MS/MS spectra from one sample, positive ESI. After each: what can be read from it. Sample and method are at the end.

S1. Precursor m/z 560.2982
57.0344 (5, C3H5O+), 67.0549 (18, C5H7+), 69.0706 (9, C5H9+), 79.0549 (16, C6H7+), 81.0705 (17, C6H9+), 91.0547 (16, C7H7+), 93.0703 (15, C7H9+), 95.0860 (14, C7H11+), 102.0553 (100, C4H8NO2+), 105.0701 (11, C8H9+), 107.0859 (9, C8H11+), 109.1015 (5, C8H13+), 117.0700 (5, C9H9+), 119.0857 (17, C9H11+), 121.1015 (7, C9H13+), 129.0546 (8, C6H9O3+), 131.0859 (7, C10H11+), 133.1012 (8, C10H13+), 203.1790 (8), 269.2264 (6, C20H29+), 361.2734 (77), 362.2762 (10)
Annotation: Likely formula C27H46NO9P ([M+H]+, ion C27H47NO9P+). Estimated probability 0.95. RT = 2.8 min

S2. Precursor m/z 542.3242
57.0707 (4), 58.0659 (2), 59.0499 (29, C3H7O+), 60.0816 (9, C3H10N+), 71.0737 (2), 86.0970 (31, C5H12N+), 102.0554 (8, C4H8NO2+), 103.0756 (3), 104.1073 (86, C5H14NO+), 105.1105 (3), 115.1120 (5, C7H15O+), 117.0910 (1), 124.9998 (14, C2H6O4P+), 159.1378 (4), 173.1535 (7, C10H21O2+), 184.0732 (100, C5H15NO4P+), 185.0771 (2), 217.1798 (2), 482.2340 (2), 524.3138 (5, C28H47NO6P+ (H2O lost)), 525.4005 (4), 542.3240 (49, C28H49NO7P+ (precursor))
Annotation: Lipid: LPC 20:5 (C28H48NO7P, [M+H]+). RT = 2.8 min

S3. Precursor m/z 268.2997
55.0549 (4, C4H7+), 57.0706 (5, C4H9+), 67.0550 (2, C5H7+), 69.0705 (17, C5H9+), 71.0860 (6, C5H11+), 81.0702 (4, C6H9+), 83.0860 (16, C6H11+), 85.0651 (4), 85.1016 (2, C6H13+), 92.0190 (6), 92.0253 (2), 95.0860 (7, C7H11+), 97.1016 (14, C7H13+), 107.0859 (2), 109.1012 (11, C8H13+), 111.1170 (8, C8H15+), 121.1008 (2), 123.1166 (4, C9H15+), 135.1168 (5), 191.1793 (4), 195.1389 (1), 268.2994 (100, C18H38N+ (precursor))
Annotation: Ion formula C18H38N+; adduct and structure open. Estimated probability 1.00. RT = 2.7 min

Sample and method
Source: Homo sapiens
MS platform: Q-Exactive MS
Study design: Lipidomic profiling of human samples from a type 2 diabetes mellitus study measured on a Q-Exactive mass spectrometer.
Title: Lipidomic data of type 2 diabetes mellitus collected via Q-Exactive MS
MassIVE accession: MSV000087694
